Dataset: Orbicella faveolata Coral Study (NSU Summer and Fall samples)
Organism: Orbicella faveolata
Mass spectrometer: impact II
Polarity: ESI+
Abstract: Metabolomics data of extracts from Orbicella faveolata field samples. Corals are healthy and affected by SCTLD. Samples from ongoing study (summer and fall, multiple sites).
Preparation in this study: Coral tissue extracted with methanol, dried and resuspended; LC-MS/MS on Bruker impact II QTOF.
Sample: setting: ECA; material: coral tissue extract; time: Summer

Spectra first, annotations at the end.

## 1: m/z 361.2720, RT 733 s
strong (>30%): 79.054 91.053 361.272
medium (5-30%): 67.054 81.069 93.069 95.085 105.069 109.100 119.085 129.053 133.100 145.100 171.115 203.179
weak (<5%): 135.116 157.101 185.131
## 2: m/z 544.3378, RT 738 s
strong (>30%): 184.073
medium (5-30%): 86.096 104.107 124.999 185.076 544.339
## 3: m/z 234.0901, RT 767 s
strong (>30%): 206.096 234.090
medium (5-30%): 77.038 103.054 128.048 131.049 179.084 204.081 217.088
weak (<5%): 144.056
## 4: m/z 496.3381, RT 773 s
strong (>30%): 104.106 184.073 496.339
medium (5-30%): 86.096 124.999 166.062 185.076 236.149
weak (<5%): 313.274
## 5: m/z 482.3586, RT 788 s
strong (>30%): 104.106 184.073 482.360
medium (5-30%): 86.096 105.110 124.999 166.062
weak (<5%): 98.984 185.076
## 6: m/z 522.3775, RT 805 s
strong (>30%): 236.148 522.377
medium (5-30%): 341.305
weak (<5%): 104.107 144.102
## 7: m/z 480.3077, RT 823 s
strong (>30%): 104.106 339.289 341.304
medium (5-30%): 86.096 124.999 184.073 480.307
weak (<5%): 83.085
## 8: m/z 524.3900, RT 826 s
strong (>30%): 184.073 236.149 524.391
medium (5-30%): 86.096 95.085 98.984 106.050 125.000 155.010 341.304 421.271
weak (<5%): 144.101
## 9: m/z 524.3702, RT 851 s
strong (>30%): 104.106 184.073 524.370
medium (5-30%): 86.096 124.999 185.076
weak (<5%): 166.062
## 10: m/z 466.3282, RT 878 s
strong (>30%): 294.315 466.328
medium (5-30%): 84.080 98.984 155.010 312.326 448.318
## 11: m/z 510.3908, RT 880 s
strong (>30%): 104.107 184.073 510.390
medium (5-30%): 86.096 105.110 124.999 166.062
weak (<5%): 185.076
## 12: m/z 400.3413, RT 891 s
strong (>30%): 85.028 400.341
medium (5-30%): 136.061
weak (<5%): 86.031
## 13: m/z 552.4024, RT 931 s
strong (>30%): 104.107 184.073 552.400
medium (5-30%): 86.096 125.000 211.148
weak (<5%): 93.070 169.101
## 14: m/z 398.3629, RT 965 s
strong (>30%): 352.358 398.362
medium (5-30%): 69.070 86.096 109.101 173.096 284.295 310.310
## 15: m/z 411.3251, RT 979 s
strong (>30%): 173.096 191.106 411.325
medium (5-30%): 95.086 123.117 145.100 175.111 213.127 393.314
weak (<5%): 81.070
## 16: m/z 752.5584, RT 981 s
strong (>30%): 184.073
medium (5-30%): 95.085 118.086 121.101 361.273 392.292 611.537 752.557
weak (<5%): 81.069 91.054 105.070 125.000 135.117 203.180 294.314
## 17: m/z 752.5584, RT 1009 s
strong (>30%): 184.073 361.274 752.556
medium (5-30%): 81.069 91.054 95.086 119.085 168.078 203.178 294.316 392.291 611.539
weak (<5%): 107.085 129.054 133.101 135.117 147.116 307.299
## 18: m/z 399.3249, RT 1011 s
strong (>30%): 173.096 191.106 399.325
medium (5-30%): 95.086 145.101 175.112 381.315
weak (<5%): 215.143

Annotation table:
1 (361.2720): The ion is C23H37O3+. Confidence 1.00.
Peak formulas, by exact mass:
  67.054 C5H7+
  79.054 C6H7+
  81.069 C6H9+
  91.053 C7H7+
  93.069 C7H9+
  95.085 C7H11+
  105.069 C8H9+
  109.100 C8H13+
  119.085 C9H11+
  129.053 C6H9O3+
  133.100 C10H13+
  135.116 C10H15+
  145.100 C11H13+
  157.101 C12H13+
  171.115 C13H15+
  185.131 C14H17+
  203.179 C15H23+
  361.272 C23H37O3+ (precursor)
2 (544.3378): LPC 20:4, C28H50NO7P, [M+H]+; lysophosphatidylcholine by its class-specific fragments.
Peak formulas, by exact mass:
  86.096 C5H12N+
  104.107 C5H14NO+
  124.999 C2H6O4P+
  544.339 C28H51NO7P+ (precursor)
3 (234.0901): Ion C16H12NO+, likely [M+H]+ of C16H11NO; structure open.
Peak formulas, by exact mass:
  77.038 C6H5+
  103.054 C8H7+
  128.048 C9H6N+
  131.049 C9H7O+
  179.084 C14H11+ (C2HNO lost)
  204.081 C15H10N+ (CH2O lost)
  206.096 C15H12N+ (CO lost)
  217.088 C16H11N+•
  234.090 C16H12NO+ (precursor)
Candidates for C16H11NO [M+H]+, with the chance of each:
  5,11-dihydrobenzo[b]carbazol-6-one, O=C1c2ccccc2Cc2c1[nH]c1ccccc21 (24%)
  3-(2-benzofuran-1-yl)-1H-indole, c1ccc2c(-c3c[nH]c4ccccc34)occ2c1 (3%)
  not listed (73%)
4 (496.3381): LPC 16:0, C24H50NO7P, [M+H]+; lysophosphatidylcholine by its class-specific fragments. The spectrum gives chain length, not branching or attachment site.
Peak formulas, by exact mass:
  86.096 C5H12N+
  104.106 C5H14NO+
  124.999 C2H6O4P+
  166.062 C5H13NO3P+
  496.339 C24H51NO7P+ (precursor)
5 (482.3586): Lipid LPC O-16:0 (C24H52NO6P, [M+H]+), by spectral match. Branching and the place of the chain on the backbone are not determined.
Peak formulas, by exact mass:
  86.096 C5H12N+
  98.984 H4O4P+
  104.106 C5H14NO+
  124.999 C2H6O4P+
  166.062 C5H13NO3P+
  482.360 C24H53NO6P+ (precursor)
6 (522.3775): Level 3: LDGTS 20:4 | C30H51NO6 | [M+H]+.
Peak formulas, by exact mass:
  144.102 C7H14NO2+
  236.148 C10H22NO5+
  341.305 C21H41O3+
  522.377 C30H52NO6+ (precursor)
7 (480.3077): The ion is C23H47NO7P+. Class: Glycerophospholipids.
Peak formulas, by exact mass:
  83.085 C6H11+
  86.096 C5H12N+
  104.106 C5H14NO+
  124.999 C2H6O4P+
  339.289 C21H39O3+
  341.304 C21H41O3+
  480.307 C23H47NO7P+ (precursor)
8 (524.3900): LDGTS 20:3, C30H53NO6, [M+H]+; lyso-DGTS or lyso-DGTA betaine lipid by its class-specific fragments. Double-bond position and branching are not determined.
Peak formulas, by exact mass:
  95.085 C7H11+
  106.050 C3H8NO3+
  144.101 C7H14NO2+
  236.149 C10H22NO5+
  341.304 C21H41O3+
  524.391 C30H54NO6+ (precursor)
9 (524.3702): Level 3: LPC 18:0 | C26H54NO7P | [M+H]+. Branching and the place of the chain on the backbone are not determined.
Peak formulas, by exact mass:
  86.096 C5H12N+
  104.106 C5H14NO+
  124.999 C2H6O4P+
  166.062 C5H13NO3P+
  524.370 C26H55NO7P+ (precursor)
10 (466.3282): Ion C23H49NO6P+, likely [M+H]+ of C23H48NO6P; structure open. Confidence 0.95.
Peak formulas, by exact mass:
  84.080 C5H10N+
  98.984 H4O4P+
  155.010 C3H8O5P+
  294.315 C20H40N+
  312.326 C20H42NO+
  448.318 C23H47NO5P+ (H2O lost)
  466.328 C23H49NO6P+ (precursor)
11 (510.3908): Lipid LPC O-18:0 (C26H56NO6P, [M+H]+), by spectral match. Branching and the place of the chain on the backbone are not determined. (ether lysophosphatidylcholine).
Peak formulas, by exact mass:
  86.096 C5H12N+
  104.107 C5H14NO+
  124.999 C2H6O4P+
  166.062 C5H13NO3P+
  510.390 C26H57NO6P+ (precursor)
12 (400.3413): The ion is C23H46NO4+.
Peak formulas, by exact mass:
  85.028 C4H5O2+
  400.341 C23H46NO4+ (precursor)
13 (552.4024): Fragments are those of a lysophosphatidylcholine. Mass fits LPC 20:0, C28H58NO7P, as [M+H]+. Branching and the place of the chain on the backbone are not determined.
Peak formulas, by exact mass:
  86.096 C5H12N+
  93.070 C7H9+
  104.107 C5H14NO+
  125.000 C2H6O4P+
  169.101 C13H13+
  211.148 C16H19+
  552.400 C28H59NO7P+ (precursor)
14 (398.3629): Ion C24H48NO3+, likely [M+H]+ of C24H47NO3; structure open.
Peak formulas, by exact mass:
  69.070 C5H9+
  86.096 C5H12N+
  109.101 C8H13+
  284.295 C18H38NO+
  310.310 C20H40NO+ (C4H8O2 lost)
  352.358 C23H46NO+ (CH2O2 lost)
  398.362 C24H48NO3+ (precursor)
Candidates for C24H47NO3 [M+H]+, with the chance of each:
  3-methyl-2-(octadecanoylamino)pentanoic acid, CCCCCCCCCCCCCCCCCC(=O)NC(C(=O)O)C(C)CC (17%)
  4-methyl-2-(octadecanoylamino)pentanoic acid, CCCCCCCCCCCCCCCCCC(=O)NC(CC(C)C)C(=O)O (4%)
  not listed (79%)
15 (411.3251): The ion is C28H43O2+. Class: Steroids and steroid derivatives. Confidence 1.00.
Peak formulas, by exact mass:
  81.070 C6H9+
  95.086 C7H11+
  123.117 C9H15+
  145.100 C11H13+
  173.096 C12H13O+
  175.111 C12H15O+
  191.106 C12H15O2+
  213.127 C15H17O+
  393.314 C28H41O+ (H2O lost)
  411.325 C28H43O2+ (precursor)
16 (752.5584): The ion is C43H79NO7P+. Class: Glycerophospholipids.
Peak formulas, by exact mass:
  81.069 C6H9+
  91.054 C7H7+
  95.085 C7H11+
  118.086 C5H12NO2+
  121.101 C9H13+
  361.273 C23H37O3+
  611.537 C41H71O3+
  752.557 C43H79NO7P+ (precursor)
17 (752.5584): The ion is C43H79NO7P+. Class: Glycerophospholipids. Confidence 1.00.
Peak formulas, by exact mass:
  81.069 C6H9+
  91.054 C7H7+
  95.086 C7H11+
  107.085 C8H11+
  119.085 C9H11+
  133.101 C10H13+
  168.078 C5H15NO3P+
  203.178 C15H23+
  307.299 C21H39O+
  361.274 C23H37O3+
  611.539 C41H71O3+
  752.556 C43H79NO7P+ (precursor)
18 (399.3249): Ion C27H43O2+, likely [M+H]+ of C27H42O2; structure open. Class: Steroids and steroid derivatives.
Peak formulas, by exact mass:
  95.086 C7H11+
  145.101 C11H13+
  173.096 C12H13O+
  175.112 C12H15O+
  191.106 C12H15O2+
  215.143 C15H19O+
  381.315 C27H41O+ (H2O lost)
  399.325 C27H43O2+ (precursor)
Candidates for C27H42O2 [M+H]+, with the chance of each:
  CC(C)CCCC(C)C1CCC2C3=C(CCC21C)C1(C)CCC(O)CC1=CC3=O (44%)
  CC1=C(C=CC2=CCCC3(C)C2CCC3C(C)CCCC(C)C)CC(O)CC1=O (6%)
  not listed (50%)
